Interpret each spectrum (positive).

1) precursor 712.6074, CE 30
strong (>30%): 67.054 [C5H7+] 92.009 109.101 [C8H13+] 439.342 467.370 [C28H51O5+] 523.468
medium (5-30%): 57.070 [C4H9+] 71.085 [C5H11+] 81.069 [C6H9+] 85.101 [C6H13+] 95.085 [C7H11+] 102.127 109.982 553.947 617.061
Result: The ion is C42H82NO7+. Class: Glycerolipids. Observed at 1276 s.

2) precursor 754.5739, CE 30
strong (>30%): 67.054 [C5H7+] 81.070 [C6H9+] 93.070 [C7H9+] 95.085 [C7H11+] 121.101 [C9H13+] 294.316 [C20H40N+] 363.288 [C23H39O3+] 392.291 [C20H43NO4P+]
medium (5-30%): 69.070 [C5H9+] 79.054 [C6H7+] 97.064 [C6H9O+] 107.085 [C8H11+] 109.101 [C8H13+] 129.054 [C6H9O3+] 135.116 [C10H15+] 145.101 [C11H13+] 205.194 [C15H25+] 271.241 [C20H31+]
Result: The ion is C43H81NO7P+. Class: Glycerophospholipids. Observed at 1277 s.

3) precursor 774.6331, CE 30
strong (>30%): 184.073 [C5H15NO4P+]
medium (5-30%): 86.096 [C5H12N+]
weak (<5%): 92.007 92.013 185.077
Result: [M+H]+ of PC O-36:1, C44H88NO7P (rule-based lipid annotation). Observed at 1278 s.

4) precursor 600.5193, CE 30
strong (>30%): 57.070 [C4H9+] 71.085 [C5H11+] 95.085 [C7H11+] 109.101 [C8H13+] 327.252 [C19H35O4+] 355.282 [C21H39O4+]
medium (5-30%): 67.054 [C5H7+] 69.070 [C5H9+] 81.070 [C6H9+] 83.086 [C6H11+] 85.101 [C6H13+] 92.008 123.117 [C9H15+] 211.206 [C14H27O+] 239.238 320.319 495.434 523.468
Result: Ion C35H70NO6+, likely [M+NH4]+ of C35H66O6; structure open. Observed at 1279 s.

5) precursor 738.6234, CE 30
strong (>30%): 67.054 [C5H7+] 95.085 [C7H11+] 109.101 [C8H13+] 465.355 [C28H49O5+] 467.371 [C28H51O5+] 549.485 [C35H65O4+]
medium (5-30%): 57.070 [C4H9+] 69.070 [C5H9+] 71.085 [C5H11+] 81.070 [C6H9+] 83.085 [C6H11+] 85.101 [C6H13+] 92.010 97.101 [C7H13+] 121.101 [C9H13+] 155.107 [C9H15O2+] 173.117 [C9H17O3+] 237.221 [C16H29O+]
Result: The ion is C44H84NO7+. Observed at 1280 s.

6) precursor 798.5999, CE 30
strong (>30%): 184.073 [C5H15NO4P+] 657.579 [C43H77O4+]
medium (5-30%): 57.070 [C4H9+] 67.054 [C5H7+] 71.086 [C5H11+] 79.054 [C6H7+] 81.070 [C6H9+] 85.101 [C6H13+] 91.054 [C7H7+] 92.009 93.070 [C7H9+] 95.085 [C7H11+] 97.101 [C7H13+] 107.086 [C8H11+] 109.101 [C8H13+] 121.101 [C9H13+] 123.117 [C9H15+] 167.980
Result: The ion is C45H85NO8P+. Observed at 1281 s.

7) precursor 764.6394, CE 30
strong (>30%): 102.127 109.101 [C8H13+] 465.355 493.392
medium (5-30%): 60.081 67.054 [C5H7+] 69.070 [C5H9+] 81.070 [C6H9+] 83.085 [C6H11+] 92.010 93.070 [C7H9+] 95.085 [C7H11+] 97.101 [C7H13+] 111.117 [C8H15+] 121.101 [C9H13+] 135.116 [C10H15+] 173.117 [C9H17O3+] 575.496
Result: The ion is C46H86NO7+. Observed at 1283 s.

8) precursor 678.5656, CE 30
strong (>30%): 71.049 [C4H7O+] 81.070 [C6H9+] 95.085 [C7H11+] 381.299 [C23H41O4+] 407.315 [C25H43O4+] 573.489 [C40H63NO+•]
medium (5-30%): 67.054 [C5H7+] 69.070 [C5H9+] 79.054 [C6H7+] 83.085 [C6H11+] 89.059 92.009 97.101 [C7H13+] 109.101 [C8H13+] 121.101 [C9H13+] 123.117 [C9H15+] 135.117 [C10H15+] 237.220 [C16H29O+]
Result: The ion is C41H76NO6+. Class: Glycerolipids. Observed at 1283 s.

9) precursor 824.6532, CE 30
strong (>30%): 184.073 [C5H15NO4P+]
medium (5-30%): 86.096 [C5H12N+]
weak (<5%): 60.997 62.000 62.914 92.008 133.836 192.885 387.050 439.436 478.216 693.340 744.237 753.645
Result: [M+H]+ of PC O-40:4, C48H90NO7P (rule-based lipid annotation). Observed at 1285 s.

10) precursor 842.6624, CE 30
strong (>30%): 184.073 [C5H15NO4P+]
medium (5-30%): 86.096 [C5H12N+]
weak (<5%): 62.010 83.081 143.870 298.100 409.188 473.474
Result: Fragments are those of a phosphatidylcholine. Mass fits PC 40:2, C48H92NO8P, as [M+H]+. Observed at 1289 s.

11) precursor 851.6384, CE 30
strong (>30%): 86.096 [C5H12N+] 162.955 [C2H5KO4P+] 184.073 668.599 791.224 807.827
medium (5-30%): 69.914 110.901 270.858 272.059
Result: Lipid SM 42:2;O2 (C47H93N2O6P, [M+K]+); chains and positions are not fixed. This ion alone may not settle the call. Observed at 1290 s.

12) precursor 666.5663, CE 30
strong (>30%): 102.127 395.315 [C24H43O4+]
medium (5-30%): 57.070 [C4H9+] 69.070 [C5H9+] 81.070 [C6H9+] 83.085 [C6H11+] 85.065 [C5H9O+] 95.085 [C7H11+] 97.101 [C7H13+] 121.101 [C9H13+] 135.117 [C10H15+] 237.220 [C16H29O+] 547.470 [C35H63O4+]
weak (<5%): 60.081 67.054 [C5H7+] 88.112 92.008 109.101 [C8H13+]
Result: The ion is C40H76NO6+. Observed at 1292 s.

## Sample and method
Species: Mus musculus
Mass spectrometer: Thermo Q Exactive Orbitrap
Material: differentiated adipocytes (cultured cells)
Dose: 100 uM
Strain: 3T3-L1
Time: 96 h
Cobalamin: 500 nM
Treatment: iso-FA 16:0[D7] tracer
Genotype: Bckdha knockout
Study: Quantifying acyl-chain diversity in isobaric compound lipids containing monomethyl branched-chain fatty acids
